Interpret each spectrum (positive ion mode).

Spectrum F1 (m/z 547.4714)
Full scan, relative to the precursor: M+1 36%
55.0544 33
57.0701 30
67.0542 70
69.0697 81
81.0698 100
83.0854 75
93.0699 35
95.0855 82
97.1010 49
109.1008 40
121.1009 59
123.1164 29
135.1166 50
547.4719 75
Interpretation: The ion is C35H63O4+. Class: Glycerolipids. Eluted at 24.2 min. CE 30.
Fragment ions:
m/z 55.0544 C4H7+
m/z 57.0701 C4H9+
m/z 67.0542 C5H7+
m/z 69.0697 C5H9+
m/z 81.0698 C6H9+
m/z 83.0854 C6H11+
m/z 93.0699 C7H9+
m/z 95.0855 C7H11+
m/z 97.1010 C7H13+
m/z 109.1008 C8H13+
m/z 121.1009 C9H13+
m/z 123.1164 C9H15+
m/z 135.1166 C10H15+
m/z 547.4719 C35H63O4+ (precursor)

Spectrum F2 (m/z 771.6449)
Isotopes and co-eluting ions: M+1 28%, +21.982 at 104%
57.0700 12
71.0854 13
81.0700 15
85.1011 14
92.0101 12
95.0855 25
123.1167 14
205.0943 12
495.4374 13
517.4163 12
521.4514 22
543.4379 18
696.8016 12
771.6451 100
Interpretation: Best ion formula, uncertain: C47H88NaO6+. Eluted at 24.1 min. CE 30.
Fragment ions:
m/z 57.0700 C4H9+
m/z 71.0854 C5H11+
m/z 81.0700 C6H9+
m/z 85.1011 C6H13+
m/z 95.0855 C7H11+
m/z 123.1167 C9H15+
m/z 495.4374 C29H60NaO4+
m/z 521.4514 C31H62NaO4+
m/z 543.4379 C33H60NaO4+
m/z 771.6451 C47H88NaO6+ (precursor)

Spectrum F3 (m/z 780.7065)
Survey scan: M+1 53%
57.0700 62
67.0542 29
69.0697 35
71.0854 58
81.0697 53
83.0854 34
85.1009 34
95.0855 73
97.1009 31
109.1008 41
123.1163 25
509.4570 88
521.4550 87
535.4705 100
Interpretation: Lipid: TG 45:1 (C48H90O6, [M+NH4]+). Eluted at 24.4 min. CE 30.
Fragment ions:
m/z 57.0700 C4H9+
m/z 67.0542 C5H7+
m/z 69.0697 C5H9+
m/z 71.0854 C5H11+
m/z 81.0697 C6H9+
m/z 83.0854 C6H11+
m/z 85.1009 C6H13+
m/z 95.0855 C7H11+
m/z 97.1009 C7H13+
m/z 109.1008 C8H13+
m/z 123.1163 C9H15+
m/z 521.4550 C33H61O4+
m/z 535.4705 C34H63O4+

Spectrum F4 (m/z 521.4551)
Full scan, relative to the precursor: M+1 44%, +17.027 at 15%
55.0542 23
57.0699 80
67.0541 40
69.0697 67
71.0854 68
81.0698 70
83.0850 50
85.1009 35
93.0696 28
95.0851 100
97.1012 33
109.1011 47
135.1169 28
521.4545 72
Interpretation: The ion is C33H61O4+. Class: Glycerolipids. Eluted at 24.4 min. CE 30.
Fragment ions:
m/z 55.0542 C4H7+
m/z 57.0699 C4H9+
m/z 67.0541 C5H7+
m/z 69.0697 C5H9+
m/z 71.0854 C5H11+
m/z 81.0698 C6H9+
m/z 83.0850 C6H11+
m/z 85.1009 C6H13+
m/z 93.0696 C7H9+
m/z 95.0851 C7H11+
m/z 97.1012 C7H13+
m/z 109.1011 C8H13+
m/z 135.1169 C10H15+
m/z 521.4545 C33H61O4+ (precursor)

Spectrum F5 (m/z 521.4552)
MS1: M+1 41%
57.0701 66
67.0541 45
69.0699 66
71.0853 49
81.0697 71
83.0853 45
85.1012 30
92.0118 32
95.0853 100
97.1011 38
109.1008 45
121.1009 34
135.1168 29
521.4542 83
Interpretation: The ion is C33H61O4+. Eluted at 24.0 min. CE 30.
Fragment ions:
m/z 57.0701 C4H9+
m/z 67.0541 C5H7+
m/z 69.0699 C5H9+
m/z 71.0853 C5H11+
m/z 81.0697 C6H9+
m/z 83.0853 C6H11+
m/z 85.1012 C6H13+
m/z 95.0853 C7H11+
m/z 97.1011 C7H13+
m/z 109.1008 C8H13+
m/z 121.1009 C9H13+
m/z 135.1168 C10H15+
m/z 521.4542 C33H61O4+ (precursor)

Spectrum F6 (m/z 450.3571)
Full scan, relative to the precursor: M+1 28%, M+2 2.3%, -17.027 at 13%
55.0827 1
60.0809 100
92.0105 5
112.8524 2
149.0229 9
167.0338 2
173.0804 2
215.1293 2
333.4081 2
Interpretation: The ion is C27H48NO4+. Eluted at 24.3 min. CE 30.
Fragment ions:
m/z 60.0809 C3H10N+
m/z 149.0229 C8H5O3+

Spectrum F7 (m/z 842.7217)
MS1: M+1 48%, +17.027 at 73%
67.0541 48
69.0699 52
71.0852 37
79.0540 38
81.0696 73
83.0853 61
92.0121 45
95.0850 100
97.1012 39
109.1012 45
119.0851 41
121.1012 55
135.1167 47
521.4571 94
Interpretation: The ion is C53H96NO6+. Class: Glycerolipids. Eluted at 24.1 min. CE 30.
Fragment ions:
m/z 67.0541 C5H7+
m/z 69.0699 C5H9+
m/z 71.0852 C5H11+
m/z 79.0540 C6H7+
m/z 81.0696 C6H9+
m/z 83.0853 C6H11+
m/z 95.0850 C7H11+
m/z 97.1012 C7H13+
m/z 109.1012 C8H13+
m/z 119.0851 C9H11+
m/z 121.1012 C9H13+
m/z 135.1167 C10H15+
m/z 521.4571 C36H59NO+•

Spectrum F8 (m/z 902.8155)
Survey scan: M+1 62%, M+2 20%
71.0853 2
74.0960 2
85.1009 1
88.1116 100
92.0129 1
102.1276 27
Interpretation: The ion is C57H108NO6+. Class: Glycerolipids. Eluted at 24.3 min. CE 30.

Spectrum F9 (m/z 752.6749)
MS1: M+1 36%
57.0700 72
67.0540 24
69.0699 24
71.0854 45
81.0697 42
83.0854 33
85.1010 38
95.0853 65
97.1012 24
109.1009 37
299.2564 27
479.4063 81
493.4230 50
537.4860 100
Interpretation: triacylglycerol; TG 43:1; C46H86O6; [M+NH4]+. Only the total of carbons and double bonds is known. Eluted at 24.0 min. CE 30.
Fragment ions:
m/z 57.0700 C4H9+
m/z 67.0540 C5H7+
m/z 69.0699 C5H9+
m/z 71.0854 C5H11+
m/z 81.0697 C6H9+
m/z 83.0854 C6H11+
m/z 85.1010 C6H13+
m/z 95.0853 C7H11+
m/z 97.1012 C7H13+
m/z 109.1009 C8H13+
m/z 299.2564 C18H35O3+
m/z 493.4230 C31H57O4+
m/z 537.4860 C34H65O4+

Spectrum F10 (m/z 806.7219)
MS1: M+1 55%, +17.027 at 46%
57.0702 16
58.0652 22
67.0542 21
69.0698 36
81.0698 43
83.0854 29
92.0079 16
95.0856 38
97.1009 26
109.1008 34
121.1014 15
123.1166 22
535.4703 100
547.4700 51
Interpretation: The ion is C50H96NO6+. Class: Glycerolipids. Eluted at 24.2 min. CE 30.
Fragment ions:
m/z 57.0702 C4H9+
m/z 67.0542 C5H7+
m/z 69.0698 C5H9+
m/z 81.0698 C6H9+
m/z 83.0854 C6H11+
m/z 95.0856 C7H11+
m/z 97.1009 C7H13+
m/z 109.1008 C8H13+
m/z 121.1014 C9H13+
m/z 123.1166 C9H15+
m/z 535.4703 C34H63O4+
m/z 547.4700 C35H63O4+

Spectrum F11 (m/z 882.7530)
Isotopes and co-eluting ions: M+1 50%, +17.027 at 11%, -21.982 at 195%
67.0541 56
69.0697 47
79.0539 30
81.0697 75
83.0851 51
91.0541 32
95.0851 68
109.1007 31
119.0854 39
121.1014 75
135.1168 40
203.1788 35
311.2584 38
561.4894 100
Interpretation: The ion is C56H100NO6+. Eluted at 24.2 min. CE 30.
Fragment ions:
m/z 67.0541 C5H7+
m/z 69.0697 C5H9+
m/z 79.0539 C6H7+
m/z 81.0697 C6H9+
m/z 83.0851 C6H11+
m/z 91.0541 C7H7+
m/z 95.0851 C7H11+
m/z 109.1007 C8H13+
m/z 119.0854 C9H11+
m/z 121.1014 C9H13+
m/z 135.1168 C10H15+
m/z 203.1788 C15H23+
m/z 561.4894 C39H63NO+•

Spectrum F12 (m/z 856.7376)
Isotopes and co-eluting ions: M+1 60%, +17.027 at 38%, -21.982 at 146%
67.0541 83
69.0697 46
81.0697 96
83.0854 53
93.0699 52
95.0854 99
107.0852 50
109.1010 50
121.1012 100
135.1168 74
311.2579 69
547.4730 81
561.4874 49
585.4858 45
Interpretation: Best ion formula, uncertain: C54H98NO6+. Eluted at 24.2 min. CE 30.
Fragment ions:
m/z 67.0541 C5H7+
m/z 69.0697 C5H9+
m/z 81.0697 C6H9+
m/z 83.0854 C6H11+
m/z 93.0699 C7H9+
m/z 95.0854 C7H11+
m/z 107.0852 C8H11+
m/z 109.1010 C8H13+
m/z 121.1012 C9H13+
m/z 135.1168 C10H15+
m/z 311.2579 C19H35O3+
m/z 561.4874 C36H65O4+
m/z 585.4858 C38H65O4+

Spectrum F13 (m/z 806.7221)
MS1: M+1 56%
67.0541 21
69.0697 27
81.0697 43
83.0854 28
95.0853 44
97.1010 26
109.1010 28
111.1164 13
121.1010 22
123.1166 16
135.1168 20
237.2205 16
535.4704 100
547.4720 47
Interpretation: Level 3: TG 47:2 | C50H92O6 | [M+NH4]+. Only the total of carbons and double bonds is known. Eluted at 24.3 min. CE 30.
Fragment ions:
m/z 67.0541 C5H7+
m/z 69.0697 C5H9+
m/z 81.0697 C6H9+
m/z 83.0854 C6H11+
m/z 95.0853 C7H11+
m/z 97.1010 C7H13+
m/z 109.1010 C8H13+
m/z 111.1164 C8H15+
m/z 121.1010 C9H13+
m/z 123.1166 C9H15+
m/z 135.1168 C10H15+
m/z 237.2205 C16H29O+
m/z 535.4704 C34H63O4+
m/z 547.4720 C35H63O4+

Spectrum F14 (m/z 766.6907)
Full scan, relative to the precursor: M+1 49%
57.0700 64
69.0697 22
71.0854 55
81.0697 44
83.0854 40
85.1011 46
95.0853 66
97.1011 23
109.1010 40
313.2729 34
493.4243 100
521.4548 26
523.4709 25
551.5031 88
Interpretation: Lipid: TG 44:1 (C47H88O6, [M+NH4]+). Eluted at 24.4 min. CE 30.
Fragment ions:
m/z 57.0700 C4H9+
m/z 69.0697 C5H9+
m/z 71.0854 C5H11+
m/z 81.0697 C6H9+
m/z 83.0854 C6H11+
m/z 85.1011 C6H13+
m/z 95.0853 C7H11+
m/z 97.1011 C7H13+
m/z 109.1010 C8H13+
m/z 313.2729 C19H37O3+
m/z 493.4243 C31H57O4+
m/z 521.4548 C33H61O4+
m/z 523.4709 C33H63O4+
m/z 551.5031 C35H67O4+

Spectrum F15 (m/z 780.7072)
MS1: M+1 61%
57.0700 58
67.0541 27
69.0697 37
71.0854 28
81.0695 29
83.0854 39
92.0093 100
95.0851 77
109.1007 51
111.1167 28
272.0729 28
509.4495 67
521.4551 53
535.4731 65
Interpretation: Best ion formula, uncertain: C48H94NO6+. Eluted at 24.2 min. CE 30.
Fragment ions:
m/z 57.0700 C4H9+
m/z 67.0541 C5H7+
m/z 69.0697 C5H9+
m/z 71.0854 C5H11+
m/z 81.0695 C6H9+
m/z 83.0854 C6H11+
m/z 95.0851 C7H11+
m/z 109.1007 C8H13+
m/z 111.1167 C8H15+
m/z 521.4551 C33H61O4+

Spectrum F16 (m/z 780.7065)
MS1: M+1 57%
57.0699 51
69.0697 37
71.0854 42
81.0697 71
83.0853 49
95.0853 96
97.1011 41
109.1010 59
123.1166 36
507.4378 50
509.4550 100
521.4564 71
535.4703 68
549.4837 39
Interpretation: Level 3: TG 45:1 | C48H90O6 | [M+NH4]+. Eluted at 24.3 min. CE 30.
Fragment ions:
m/z 57.0699 C4H9+
m/z 69.0697 C5H9+
m/z 71.0854 C5H11+
m/z 81.0697 C6H9+
m/z 83.0853 C6H11+
m/z 95.0853 C7H11+
m/z 97.1011 C7H13+
m/z 109.1010 C8H13+
m/z 123.1166 C9H15+
m/z 507.4378 C32H59O4+
m/z 509.4550 C32H61O4+
m/z 521.4564 C33H61O4+
m/z 535.4703 C34H63O4+

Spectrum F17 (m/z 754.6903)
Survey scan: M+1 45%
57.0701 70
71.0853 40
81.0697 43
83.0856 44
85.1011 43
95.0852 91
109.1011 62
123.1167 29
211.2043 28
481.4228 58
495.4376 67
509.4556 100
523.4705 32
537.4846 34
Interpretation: triacylglycerol; TG 43:0; C46H88O6; [M+NH4]+. Eluted at 24.3 min. CE 30.
Fragment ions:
m/z 57.0701 C4H9+
m/z 71.0853 C5H11+
m/z 81.0697 C6H9+
m/z 83.0856 C6H11+
m/z 85.1011 C6H13+
m/z 95.0852 C7H11+
m/z 109.1011 C8H13+
m/z 123.1167 C9H15+
m/z 211.2043 C14H27O+
m/z 481.4228 C30H57O4+
m/z 509.4556 C32H61O4+
m/z 523.4705 C33H63O4+
m/z 537.4846 C34H65O4+

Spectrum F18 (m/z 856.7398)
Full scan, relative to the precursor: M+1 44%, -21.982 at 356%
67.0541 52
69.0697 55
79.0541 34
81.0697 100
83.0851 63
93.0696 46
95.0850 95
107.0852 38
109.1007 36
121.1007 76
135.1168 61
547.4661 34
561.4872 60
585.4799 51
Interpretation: The ion is C54H98NO6+. Class: Glycerolipids. Eluted at 24.1 min. CE 30.
Fragment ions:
m/z 67.0541 C5H7+
m/z 69.0697 C5H9+
m/z 79.0541 C6H7+
m/z 81.0697 C6H9+
m/z 83.0851 C6H11+
m/z 93.0696 C7H9+
m/z 95.0850 C7H11+
m/z 107.0852 C8H11+
m/z 109.1007 C8H13+
m/z 121.1007 C9H13+
m/z 135.1168 C10H15+
m/z 561.4872 C36H65O4+

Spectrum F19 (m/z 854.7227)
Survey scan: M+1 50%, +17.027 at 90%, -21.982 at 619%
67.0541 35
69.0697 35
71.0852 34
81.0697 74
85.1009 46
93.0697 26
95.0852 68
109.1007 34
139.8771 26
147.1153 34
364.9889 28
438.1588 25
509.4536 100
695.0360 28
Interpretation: Ion C54H96NO6+, likely [M+NH4]+ of C54H92O6; structure open. Eluted at 24.1 min. CE 30.
Fragment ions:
m/z 67.0541 C5H7+
m/z 69.0697 C5H9+
m/z 71.0852 C5H11+
m/z 81.0697 C6H9+
m/z 85.1009 C6H13+
m/z 93.0697 C7H9+
m/z 95.0852 C7H11+
m/z 109.1007 C8H13+
m/z 509.4536 C32H61O4+

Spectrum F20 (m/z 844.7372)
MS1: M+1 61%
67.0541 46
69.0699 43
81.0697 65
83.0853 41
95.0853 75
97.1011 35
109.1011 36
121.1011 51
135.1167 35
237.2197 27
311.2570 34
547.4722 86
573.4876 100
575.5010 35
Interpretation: triacylglycerol; TG 50:4; C53H94O6; [M+NH4]+. Sum composition; the individual chains are not resolved. Eluted at 24.3 min. CE 30.
Fragment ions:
m/z 67.0541 C5H7+
m/z 69.0699 C5H9+
m/z 81.0697 C6H9+
m/z 83.0853 C6H11+
m/z 95.0853 C7H11+
m/z 97.1011 C7H13+
m/z 109.1011 C8H13+
m/z 121.1011 C9H13+
m/z 135.1167 C10H15+
m/z 311.2570 C19H35O3+
m/z 547.4722 C35H63O4+
m/z 573.4876 C37H65O4+
m/z 575.5010 C37H67O4+

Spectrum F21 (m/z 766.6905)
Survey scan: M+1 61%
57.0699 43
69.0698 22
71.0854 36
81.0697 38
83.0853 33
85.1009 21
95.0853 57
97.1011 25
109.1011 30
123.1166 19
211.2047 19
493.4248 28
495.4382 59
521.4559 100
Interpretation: [M+NH4]+ of TG 44:1, C47H88O6 (rule-based lipid annotation). Eluted at 24.0 min. CE 30.
Fragment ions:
m/z 57.0699 C4H9+
m/z 69.0698 C5H9+
m/z 71.0854 C5H11+
m/z 81.0697 C6H9+
m/z 83.0853 C6H11+
m/z 85.1009 C6H13+
m/z 95.0853 C7H11+
m/z 97.1011 C7H13+
m/z 109.1011 C8H13+
m/z 123.1166 C9H15+
m/z 211.2047 C14H27O+
m/z 493.4248 C31H57O4+
m/z 495.4382 C31H59O4+
m/z 521.4559 C33H61O4+

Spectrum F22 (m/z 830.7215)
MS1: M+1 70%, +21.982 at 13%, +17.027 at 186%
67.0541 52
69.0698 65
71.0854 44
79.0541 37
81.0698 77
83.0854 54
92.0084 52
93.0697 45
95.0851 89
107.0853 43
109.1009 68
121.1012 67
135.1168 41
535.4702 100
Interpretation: Ion C52H96NO6+, likely [M+NH4]+ of C52H92O6; structure open. Class: Glycerolipids. Eluted at 24.2 min. CE 30.
Fragment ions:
m/z 67.0541 C5H7+
m/z 69.0698 C5H9+
m/z 71.0854 C5H11+
m/z 79.0541 C6H7+
m/z 81.0698 C6H9+
m/z 83.0854 C6H11+
m/z 93.0697 C7H9+
m/z 95.0851 C7H11+
m/z 107.0853 C8H11+
m/z 109.1009 C8H13+
m/z 121.1012 C9H13+
m/z 135.1168 C10H15+
m/z 535.4702 C34H63O4+

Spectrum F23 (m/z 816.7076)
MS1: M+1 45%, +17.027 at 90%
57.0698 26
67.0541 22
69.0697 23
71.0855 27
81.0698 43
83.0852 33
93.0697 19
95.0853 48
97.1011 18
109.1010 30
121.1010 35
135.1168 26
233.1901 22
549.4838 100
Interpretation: [M+NH4]+ of TG 48:4, C51H90O6 (rule-based lipid annotation). Eluted at 24.0 min. CE 30.
Fragment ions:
m/z 57.0698 C4H9+
m/z 67.0541 C5H7+
m/z 69.0697 C5H9+
m/z 71.0855 C5H11+
m/z 81.0698 C6H9+
m/z 83.0852 C6H11+
m/z 93.0697 C7H9+
m/z 95.0853 C7H11+
m/z 97.1011 C7H13+
m/z 109.1010 C8H13+
m/z 121.1010 C9H13+
m/z 135.1168 C10H15+
m/z 233.1901 C16H25O+

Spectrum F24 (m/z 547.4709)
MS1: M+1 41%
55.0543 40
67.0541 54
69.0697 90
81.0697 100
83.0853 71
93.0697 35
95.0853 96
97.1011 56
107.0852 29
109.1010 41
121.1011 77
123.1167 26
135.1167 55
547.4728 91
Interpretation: The ion is C35H63O4+. Class: Glycerolipids. Eluted at 24.1 min. CE 30.
Fragment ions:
m/z 55.0543 C4H7+
m/z 67.0541 C5H7+
m/z 69.0697 C5H9+
m/z 81.0697 C6H9+
m/z 83.0853 C6H11+
m/z 93.0697 C7H9+
m/z 95.0853 C7H11+
m/z 97.1011 C7H13+
m/z 107.0852 C8H11+
m/z 109.1010 C8H13+
m/z 121.1011 C9H13+
m/z 123.1167 C9H15+
m/z 135.1167 C10H15+
m/z 547.4728 C35H63O4+ (precursor)

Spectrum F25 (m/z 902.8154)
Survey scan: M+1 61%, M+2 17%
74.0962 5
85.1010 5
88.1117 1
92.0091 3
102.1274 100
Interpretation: The ion is C57H108NO6+. Eluted at 24.2 min. CE 30.
Fragment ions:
m/z 85.1010 C6H13+

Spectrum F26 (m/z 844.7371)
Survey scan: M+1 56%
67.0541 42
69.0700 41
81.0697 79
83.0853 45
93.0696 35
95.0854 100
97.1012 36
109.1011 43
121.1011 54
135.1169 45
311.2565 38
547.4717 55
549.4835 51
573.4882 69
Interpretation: [M+NH4]+ of TG 50:4, C53H94O6 (rule-based lipid annotation). Only the total of carbons and double bonds is known. Eluted at 24.4 min. CE 30.
Fragment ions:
m/z 67.0541 C5H7+
m/z 69.0700 C5H9+
m/z 81.0697 C6H9+
m/z 83.0853 C6H11+
m/z 93.0696 C7H9+
m/z 95.0854 C7H11+
m/z 97.1012 C7H13+
m/z 109.1011 C8H13+
m/z 121.1011 C9H13+
m/z 135.1169 C10H15+
m/z 311.2565 C19H35O3+
m/z 547.4717 C35H63O4+
m/z 573.4882 C37H65O4+

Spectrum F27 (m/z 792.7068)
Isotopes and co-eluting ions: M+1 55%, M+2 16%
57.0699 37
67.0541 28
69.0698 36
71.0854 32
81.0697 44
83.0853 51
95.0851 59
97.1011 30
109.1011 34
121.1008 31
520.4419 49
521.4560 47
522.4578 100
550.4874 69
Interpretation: Lipid: TG 46:2 (C49H90O6, [M+NH4]+). Only the total of carbons and double bonds is known. Eluted at 24.2 min. CE 30.
Fragment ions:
m/z 57.0699 C4H9+
m/z 67.0541 C5H7+
m/z 69.0698 C5H9+
m/z 71.0854 C5H11+
m/z 81.0697 C6H9+
m/z 83.0853 C6H11+
m/z 95.0851 C7H11+
m/z 97.1011 C7H13+
m/z 109.1011 C8H13+
m/z 121.1008 C9H13+
m/z 521.4560 C33H61O4+

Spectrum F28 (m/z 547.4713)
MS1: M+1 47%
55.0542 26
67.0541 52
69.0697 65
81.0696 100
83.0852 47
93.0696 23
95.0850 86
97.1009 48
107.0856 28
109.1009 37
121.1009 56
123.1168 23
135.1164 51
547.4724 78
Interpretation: The ion is C35H63O4+. Class: Glycerolipids. Eluted at 24.3 min. CE 30.
Fragment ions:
m/z 55.0542 C4H7+
m/z 67.0541 C5H7+
m/z 69.0697 C5H9+
m/z 81.0696 C6H9+
m/z 83.0852 C6H11+
m/z 93.0696 C7H9+
m/z 95.0850 C7H11+
m/z 97.1009 C7H13+
m/z 107.0856 C8H11+
m/z 109.1009 C8H13+
m/z 121.1009 C9H13+
m/z 123.1168 C9H15+
m/z 135.1164 C10H15+
m/z 547.4724 C35H63O4+ (precursor)

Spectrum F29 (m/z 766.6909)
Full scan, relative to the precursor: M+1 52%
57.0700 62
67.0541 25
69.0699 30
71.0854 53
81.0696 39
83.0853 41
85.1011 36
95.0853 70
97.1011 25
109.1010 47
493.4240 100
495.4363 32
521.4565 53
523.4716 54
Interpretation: triacylglycerol; TG 44:1; C47H88O6; [M+NH4]+. Sum composition; the individual chains are not resolved. Eluted at 24.3 min. CE 30.
Fragment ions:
m/z 57.0700 C4H9+
m/z 67.0541 C5H7+
m/z 69.0699 C5H9+
m/z 71.0854 C5H11+
m/z 81.0696 C6H9+
m/z 83.0853 C6H11+
m/z 85.1011 C6H13+
m/z 95.0853 C7H11+
m/z 97.1011 C7H13+
m/z 109.1010 C8H13+
m/z 493.4240 C31H57O4+
m/z 521.4565 C33H61O4+
m/z 523.4716 C33H63O4+

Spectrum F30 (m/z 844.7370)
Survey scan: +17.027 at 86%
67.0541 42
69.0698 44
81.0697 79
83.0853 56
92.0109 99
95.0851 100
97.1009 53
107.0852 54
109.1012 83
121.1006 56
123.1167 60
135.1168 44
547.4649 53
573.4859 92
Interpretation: The ion is C53H98NO6+. Class: Glycerolipids. Eluted at 24.1 min. CE 30.
Fragment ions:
m/z 67.0541 C5H7+
m/z 69.0698 C5H9+
m/z 81.0697 C6H9+
m/z 83.0853 C6H11+
m/z 95.0851 C7H11+
m/z 97.1009 C7H13+
m/z 107.0852 C8H11+
m/z 109.1012 C8H13+
m/z 121.1006 C9H13+
m/z 123.1167 C9H15+
m/z 135.1168 C10H15+
m/z 573.4859 C37H65O4+

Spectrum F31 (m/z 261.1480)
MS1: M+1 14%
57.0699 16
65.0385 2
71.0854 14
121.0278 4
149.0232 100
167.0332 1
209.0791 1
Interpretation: The ion is C16H21O3+. Eluted at 24.3 min. CE 30.
Fragment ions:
m/z 57.0699 C4H9+
m/z 71.0854 C5H11+ (C11H10O3 lost)
m/z 149.0232 C8H5O3+ (C8H16 lost)

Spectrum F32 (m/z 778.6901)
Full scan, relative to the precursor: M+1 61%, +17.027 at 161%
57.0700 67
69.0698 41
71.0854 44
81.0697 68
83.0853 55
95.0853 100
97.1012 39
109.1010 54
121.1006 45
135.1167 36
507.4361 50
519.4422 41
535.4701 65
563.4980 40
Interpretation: Level 3: TG 45:2 | C48H88O6 | [M+NH4]+. Sum composition; the individual chains are not resolved. Eluted at 24.0 min. CE 30.
Fragment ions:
m/z 57.0700 C4H9+
m/z 69.0698 C5H9+
m/z 71.0854 C5H11+
m/z 81.0697 C6H9+
m/z 83.0853 C6H11+
m/z 95.0853 C7H11+
m/z 97.1012 C7H13+
m/z 109.1010 C8H13+
m/z 121.1006 C9H13+
m/z 135.1167 C10H15+
m/z 535.4701 C34H63O4+

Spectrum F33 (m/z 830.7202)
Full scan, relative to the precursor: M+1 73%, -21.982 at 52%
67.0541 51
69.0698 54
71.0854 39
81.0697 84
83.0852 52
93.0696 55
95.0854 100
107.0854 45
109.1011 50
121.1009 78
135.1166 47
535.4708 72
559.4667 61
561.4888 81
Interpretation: Ion C52H96NO6+, likely [M+NH4]+ of C52H92O6; structure open. Class: Glycerolipids. Eluted at 24.1 min. CE 30.
Fragment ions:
m/z 67.0541 C5H7+
m/z 69.0698 C5H9+
m/z 71.0854 C5H11+
m/z 81.0697 C6H9+
m/z 83.0852 C6H11+
m/z 93.0696 C7H9+
m/z 95.0854 C7H11+
m/z 107.0854 C8H11+
m/z 109.1011 C8H13+
m/z 121.1009 C9H13+
m/z 135.1166 C10H15+
m/z 535.4708 C34H63O4+

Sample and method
Source: Mus musculus
Acquired on: Thermo Q Exactive Orbitrap
Preparation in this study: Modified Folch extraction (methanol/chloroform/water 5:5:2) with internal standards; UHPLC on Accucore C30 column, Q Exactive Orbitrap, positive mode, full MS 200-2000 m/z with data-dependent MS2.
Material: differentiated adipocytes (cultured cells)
Time: 96 h
Treatment: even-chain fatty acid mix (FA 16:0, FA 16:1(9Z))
Dose: 100 uM
Genotype: wild type
Strain: 3T3-L1
Dataset: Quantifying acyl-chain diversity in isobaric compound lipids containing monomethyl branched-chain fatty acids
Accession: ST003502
